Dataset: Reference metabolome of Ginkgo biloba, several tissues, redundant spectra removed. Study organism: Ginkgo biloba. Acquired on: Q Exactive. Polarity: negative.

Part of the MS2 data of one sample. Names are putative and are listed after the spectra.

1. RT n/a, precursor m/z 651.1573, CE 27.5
strong (>30%): 651.1572 [precursor] 300.0275 [C15H8O7-•] 271.0249
medium (5-30%): 301.0346 255.0298 243.0296 [C13H7O5-] 151.0026
weak (<5%): 609.1454 [C27H29O16- loss of C2H2O] 299.0198 178.9977
2. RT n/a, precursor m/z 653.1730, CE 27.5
strong (>30%): 653.1731 [precursor] 507.1144 [C23H23O13- loss of C6H10O4] 491.1197 [C23H23O12- loss of C6H10O5] 345.0617 [C17H13O8-] 343.0461 [C17H11O8-] 257.0091
medium (5-30%): 490.1121 [C23H22O12-•] 329.0303 [C16H9O8-] 300.0275 [C15H8O7-•] 285.0042
3. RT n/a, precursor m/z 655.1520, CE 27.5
strong (>30%): 655.1526 [precursor] 463.0883 [C21H19O12- loss of C7H12O6] 346.0332 [C16H10O9-•] 329.0306 [C16H9O8-] 316.0224 [C15H8O8-•] 315.0150 287.0199
medium (5-30%): 623.1250 [C27H27O17- loss of CH4O] 271.0243 259.0248 [C13H7O6-]

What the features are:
1 (651.1573): Ion C29H31O17-, likely [M-H]- of C29H32O17; structure open. Class: Flavonoids.
2 (653.1730): Ion C29H33O17-, likely [M-H]- of C29H34O17; structure open. Class: Flavonoids.
Possible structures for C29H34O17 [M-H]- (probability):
  COc1cc(-c2oc3cc(OC4OC(C)C(O)C(O)C4O)cc(O)c3c(=O)c2OC2OC(CO)C(O)C(O)C2O)cc(OC)c1O (in silico), p=0.19
  COc1cc(-c2oc3cc(O)cc(O)c3c(=O)c2OC2OC(CO)C(O)C(O)C2O)cc(OC)c1OC1OC(C)C(O)C(O)C1O (in silico), p=0.03
  other, p=0.78
3 (655.1520): Ion C28H31O18-, likely [M-H]- of C28H32O18; structure open.
